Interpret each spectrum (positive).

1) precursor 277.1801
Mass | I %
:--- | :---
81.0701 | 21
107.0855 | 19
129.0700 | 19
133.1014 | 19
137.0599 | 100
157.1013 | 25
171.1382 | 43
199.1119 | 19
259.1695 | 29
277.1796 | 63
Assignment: The ion is C17H25O3+. Confidence 1.00. Elutes at 9.0 min.
Peak formulas, by exact mass: 81.0701: C6H9+ | 107.0855: C8H11+ | 129.0700: C10H9+ | 133.1014: C10H13+ | 137.0599: C8H9O2+ | 157.1013: C12H13+ | 171.1382: C10H19O2+ | 199.1119: C14H15O+ (loss of C3H10O2) | 259.1695: C17H23O2+ (loss of H2O) | 277.1796: C17H25O3+ precursor

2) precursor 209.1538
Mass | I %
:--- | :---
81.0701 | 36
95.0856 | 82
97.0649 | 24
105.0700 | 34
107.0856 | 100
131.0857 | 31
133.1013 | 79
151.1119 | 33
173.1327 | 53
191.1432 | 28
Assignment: The ion is C13H21O2+. Confidence 1.00. Elutes at 9.0 min.
Peak formulas, by exact mass: 81.0701: C6H9+ | 95.0856: C7H11+ | 97.0649: C6H9O+ | 105.0700: C8H9+ | 107.0856: C8H11+ | 131.0857: C10H11+ (loss of C3H10O2) | 133.1013: C10H13+ (loss of C3H8O2) | 151.1119: C10H15O+ (loss of C3H6O) | 173.1327: C13H17+ (loss of 2 H2O) | 191.1432: C13H19O+ (loss of H2O)

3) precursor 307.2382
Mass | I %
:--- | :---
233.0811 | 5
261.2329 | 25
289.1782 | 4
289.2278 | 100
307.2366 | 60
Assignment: C18H31N2O2+; most likely C18H30N2O2 as [M+H]+. No structure assigned. Confidence 0.72. Elutes at 9.0 min.
Peak formulas, by exact mass: 261.2329: C17H29N2+ (loss of CH2O2) | 289.2278: C18H29N2O+ (loss of H2O) | 307.2366: C18H31N2O2+ precursor

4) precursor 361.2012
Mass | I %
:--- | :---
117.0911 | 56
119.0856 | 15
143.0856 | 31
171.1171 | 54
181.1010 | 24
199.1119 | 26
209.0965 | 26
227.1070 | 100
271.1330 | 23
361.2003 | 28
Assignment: The ion is C21H29O5+. Confidence 1.00. Elutes at 9.1 min.
Peak formulas, by exact mass: 117.0911: C6H13O2+ | 119.0856: C9H11+ | 143.0856: C11H11+ | 171.1171: C13H15+ | 181.1010: C14H13+ | 199.1119: C14H15O+ | 227.1070: C15H15O2+ | 271.1330: C17H19O3+ (loss of C4H10O2) | 361.2003: C21H29O5+ precursor

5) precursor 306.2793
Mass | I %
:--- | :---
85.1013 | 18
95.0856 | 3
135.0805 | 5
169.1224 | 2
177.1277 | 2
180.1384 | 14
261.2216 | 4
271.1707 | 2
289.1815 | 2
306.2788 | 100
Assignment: The ion is C20H36NO+. Confidence 0.99. Elutes at 9.1 min.
Peak formulas, by exact mass: 85.1013: C6H13+ | 95.0856: C7H11+ | 135.0805: C9H11O+ | 177.1277: C12H17O+ | 180.1384: C11H18NO+ | 261.2216: C18H29O+ (loss of C2H7N) | 306.2788: C20H36NO+ precursor

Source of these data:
Source given for the study: environmental samples
MS platform: Q Exactive
Preparation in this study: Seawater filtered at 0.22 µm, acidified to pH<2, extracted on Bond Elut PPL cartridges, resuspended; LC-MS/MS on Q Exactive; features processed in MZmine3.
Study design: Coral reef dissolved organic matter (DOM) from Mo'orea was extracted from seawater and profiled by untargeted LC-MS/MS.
Method: Q Exactive LC-MS/MS, PPL extract
Material: seawater DOM (PPL extract)
Setting: coral reef, Mo'orea
Study: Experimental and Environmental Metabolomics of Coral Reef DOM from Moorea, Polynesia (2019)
